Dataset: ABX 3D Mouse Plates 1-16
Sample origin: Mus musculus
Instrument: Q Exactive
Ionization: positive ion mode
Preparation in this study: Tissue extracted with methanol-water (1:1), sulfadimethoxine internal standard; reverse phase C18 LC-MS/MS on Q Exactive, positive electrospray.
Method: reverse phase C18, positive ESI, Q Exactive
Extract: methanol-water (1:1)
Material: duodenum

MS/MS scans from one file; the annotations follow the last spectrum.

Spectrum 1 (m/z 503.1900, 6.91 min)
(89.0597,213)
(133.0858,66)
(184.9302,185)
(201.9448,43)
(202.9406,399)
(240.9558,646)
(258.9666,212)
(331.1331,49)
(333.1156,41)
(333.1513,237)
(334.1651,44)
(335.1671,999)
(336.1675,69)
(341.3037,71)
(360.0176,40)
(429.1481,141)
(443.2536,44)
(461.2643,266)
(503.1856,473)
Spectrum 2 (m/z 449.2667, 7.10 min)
(57.0340,103) [C3H5O+]
(57.0703,303) [C4H9+]
(67.0547,183) [C5H7+]
(71.0858,93) [C5H11+]
(81.0700,464) [C6H9+]
(83.0855,141) [C6H11+]
(95.0856,182) [C7H11+]
(97.1012,91) [C7H13+]
(98.9846,106)
(107.0856,105) [C8H11+]
(109.1015,298) [C8H13+]
(112.9996,652)
(121.1017,85) [C9H13+]
(137.0002,490)
(155.0106,566)
(169.0265,999) [C9H6NaO2+]
(187.0368,155) [C9H8NaO3+]
(193.0264,98) [C11H6NaO2+]
(211.0364,98) [C11H8NaO3+]
(313.2740,378)
(337.2729,881)
(449.2682,436) [C27H38NaO4+ precursor]
Spectrum 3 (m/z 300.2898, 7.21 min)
(57.0704,57) [C4H9+]
(62.0605,999) [C2H8NO+]
(71.0859,40) [C5H11+]
(85.1015,56) [C6H13+]
(90.0550,238) [C3H8NO2+]
(95.0856,53) [C7H11+]
(283.2635,139) [C18H35O2+ (NH3 lost)]
(300.2901,98) [C18H38NO2+ precursor]
Spectrum 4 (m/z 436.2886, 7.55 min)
(56.0499,130) [C3H6N+]
(61.0112,86) [C2H5S+]
(67.0547,80) [C5H7+]
(81.0701,71) [C6H9+]
(89.0605,88)
(93.0702,96) [C7H9+]
(95.0852,82) [C7H11+]
(104.0529,586) [C4H10NS+]
(107.0854,72) [C8H11+]
(112.9998,70)
(119.0856,109) [C9H11+]
(121.1017,70) [C9H13+]
(133.0316,460) [C5H9O2S+]
(133.0856,71)
(133.1012,99) [C10H13+]
(135.1168,92) [C10H15+]
(147.1172,104) [C11H15+]
(150.0587,999) [C5H12NO2S+]
(203.1795,91) [C15H23+]
(245.2278,99) [C18H29+ (C7H13NO3S lost)]
(287.2353,208)
(436.2879,82) [C25H42NO3S+ precursor]

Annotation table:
1 (503.1900): No confident match or formula.
2 (449.2667): Composition C27H38NaO4+; not identified further. This ion alone may not settle the call.
3 (300.2898): [M+H]+ of NAE 16:0, C18H37NO2 (rule-based lipid annotation). Branching and the place of the chain on the backbone are not determined.
4 (436.2886): [M+H]+ of C25H41NO3S. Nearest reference: FA 20:4 amide of methionine; the fit is partial. The chain is known only by its carbons and double bonds.
